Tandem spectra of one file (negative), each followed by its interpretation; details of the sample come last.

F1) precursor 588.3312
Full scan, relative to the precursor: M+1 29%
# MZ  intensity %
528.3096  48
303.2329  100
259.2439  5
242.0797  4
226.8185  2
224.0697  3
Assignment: [M+HCOO]- of LPC 20:4, C28H50NO7P (rule-based lipid annotation). Double-bond position and branching are not determined. Eluted at 1.9 min. Energy setting: 25.
Peak formulas, by exact mass: 528.3096 C27H47NO7P- (loss of C2H4O2); 303.2329 C20H31O2-; 259.2439 C19H31-

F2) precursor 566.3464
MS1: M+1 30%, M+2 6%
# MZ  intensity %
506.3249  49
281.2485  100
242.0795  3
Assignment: Likely formula C26H52NO7P ([M+HCOO]-, ion C27H53NO9P-). Eluted at 1.9 min. Energy setting: 25.
Peak formulas, by exact mass: 506.3249 C25H49NO7P- (loss of C2H4O2); 281.2485 C18H33O2-

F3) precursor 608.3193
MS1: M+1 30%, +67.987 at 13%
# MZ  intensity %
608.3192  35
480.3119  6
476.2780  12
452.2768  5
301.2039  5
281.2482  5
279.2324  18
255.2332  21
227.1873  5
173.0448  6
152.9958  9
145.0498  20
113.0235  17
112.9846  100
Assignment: Composition C26H52NNaO11P-; not identified further. Another ion of the same compound would help confirm this. Eluted at 1.9 min. Energy setting: 25.
Peak formulas, by exact mass: 608.3192 C26H52NNaO11P- (precursor); 476.2780 C23H43NO7P-; 281.2482 C18H33O2-; 279.2324 C18H31O2-; 255.2332 C16H31O2-; 173.0448 C7H9O5-; 145.0498 C6H9O4-; 113.0235 C5H5O3-; 112.9846 C2H2NaO4-

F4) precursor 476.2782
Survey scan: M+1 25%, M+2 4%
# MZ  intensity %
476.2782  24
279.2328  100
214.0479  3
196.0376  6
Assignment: Likely formula C23H44NO7P ([M-H]-, ion C23H43NO7P-). Eluted at 1.9 min. Energy setting: 25.
Peak formulas, by exact mass: 476.2782 C23H43NO7P- (precursor); 279.2328 C18H31O2-; 196.0376 C5H11NO5P-

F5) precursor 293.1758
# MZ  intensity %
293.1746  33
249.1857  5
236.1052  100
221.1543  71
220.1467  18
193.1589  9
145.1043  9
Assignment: Likely formula C17H26O4 ([M-H]-, ion C17H25O4-). Eluted at 2.0 min. Energy setting: 25.
Chance of each structure for C17H26O4 [M-H]-: CC(C)(C)C1=CC(O)(CCC(=O)O)C=C(C(C)(C)C)C1=O (36%); CCOC(=O)C1=CC(O)(C(C)(C)C)C(=O)C(C(C)(C)C)=C1 (4%); (3,5-ditert-butyl-4-hydroxyphenyl) 3-hydroxypropanoate, CC(C)(C)c1cc(OC(=O)CCO)cc(C(C)(C)C)c1O (4%); something else (56%)
Peak formulas, by exact mass: 293.1746 C17H25O4- (precursor); 249.1857 C16H25O2- (loss of CO2); 236.1052 C13H16O4-•; 221.1543 C14H21O2- (loss of C3H4O2); 220.1467 C14H20O2-•; 193.1589 C13H21O-

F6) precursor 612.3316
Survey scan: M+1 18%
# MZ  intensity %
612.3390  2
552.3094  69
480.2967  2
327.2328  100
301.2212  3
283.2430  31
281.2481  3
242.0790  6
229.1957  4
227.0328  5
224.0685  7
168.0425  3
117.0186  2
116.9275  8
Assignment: lysophosphatidylcholine; LPC 22:6; C30H50NO7P; [M+HCOO]-. The chain is known only by its carbons and double bonds. Eluted at 2.0 min. Energy setting: 25.
Peak formulas, by exact mass: 552.3094 C29H47NO7P- (loss of C2H4O2); 327.2328 C22H31O2-; 283.2430 C21H31-; 242.0790 C7H17NO6P-; 229.1957 C17H25-; 227.0328 C6H12O7P-; 224.0685 C7H15NO5P-

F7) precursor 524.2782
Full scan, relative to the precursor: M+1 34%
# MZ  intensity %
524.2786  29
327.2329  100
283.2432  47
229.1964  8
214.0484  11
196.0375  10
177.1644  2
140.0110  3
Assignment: [M-H]- of LPE 22:6, C27H44NO7P (rule-based lipid annotation). Eluted at 2.0 min. Energy setting: 25.
Peak formulas, by exact mass: 524.2786 C27H43NO7P- (precursor); 327.2329 C22H31O2-; 283.2432 C21H31-; 229.1964 C17H25-; 214.0484 C5H13NO6P-; 196.0375 C5H11NO5P-

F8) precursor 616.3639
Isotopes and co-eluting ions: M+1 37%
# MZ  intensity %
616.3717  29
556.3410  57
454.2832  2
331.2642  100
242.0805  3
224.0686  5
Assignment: LPC 22:4, C30H54NO7P, [M+HCOO]-; lysophosphatidylcholine by its class-specific fragments. Eluted at 2.0 min. Energy setting: 25.
Peak formulas, by exact mass: 556.3410 C29H51NO7P- (loss of C2H4O2); 331.2642 C22H35O2-; 224.0686 C7H15NO5P-

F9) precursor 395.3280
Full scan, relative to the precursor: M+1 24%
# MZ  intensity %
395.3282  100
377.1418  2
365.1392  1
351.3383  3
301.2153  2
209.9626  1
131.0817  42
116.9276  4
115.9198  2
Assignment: No confident match or formula. Eluted at 2.0 min. Energy setting: 25.

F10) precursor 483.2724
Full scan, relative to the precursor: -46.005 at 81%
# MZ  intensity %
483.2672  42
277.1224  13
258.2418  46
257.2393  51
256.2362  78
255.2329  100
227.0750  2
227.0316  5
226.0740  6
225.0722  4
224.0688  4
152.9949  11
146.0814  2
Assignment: Fragments are those of a lysophosphatidylglycerol. Mass fits LPG 16:0, C22H45O9P, as [M-H]-. Branching and the place of the chain on the backbone are not determined. Eluted at 2.0 min. Energy setting: 25.
Peak formulas, by exact mass: 483.2672 C22H44O9P- (precursor); 255.2329 C16H31O2-; 227.0316 C6H12O7P-; 152.9949 C3H6O5P-

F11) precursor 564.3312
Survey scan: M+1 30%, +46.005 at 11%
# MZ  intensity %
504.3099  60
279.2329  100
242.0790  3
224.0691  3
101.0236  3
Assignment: Fragments are those of a lysophosphatidylcholine. Mass fits LPC 18:2, C26H50NO7P, as [M+HCOO]-. Eluted at 2.0 min. Energy setting: 25.
Peak formulas, by exact mass: 504.3099 C25H47NO7P- (loss of C2H4O2); 279.2329 C18H31O2-

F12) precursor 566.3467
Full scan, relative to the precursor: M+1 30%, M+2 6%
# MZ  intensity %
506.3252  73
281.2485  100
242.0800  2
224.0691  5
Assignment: Fragments are those of a lysophosphatidylcholine. Mass fits LPC 18:1, C26H52NO7P, as [M+HCOO]-. Double-bond position and branching are not determined. Eluted at 2.0 min. Energy setting: 25.
Peak formulas, by exact mass: 506.3252 C25H49NO7P- (loss of C2H4O2); 281.2485 C18H33O2-; 224.0691 C7H15NO5P-

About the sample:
Mass spectrometer: Thermo Q Exactive Plus Orbitrap
Preparation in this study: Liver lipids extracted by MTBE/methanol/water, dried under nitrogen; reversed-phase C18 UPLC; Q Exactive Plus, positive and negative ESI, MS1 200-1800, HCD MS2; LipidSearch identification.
Run type: pooled QC
Method: negative mode, reversed phase C18
This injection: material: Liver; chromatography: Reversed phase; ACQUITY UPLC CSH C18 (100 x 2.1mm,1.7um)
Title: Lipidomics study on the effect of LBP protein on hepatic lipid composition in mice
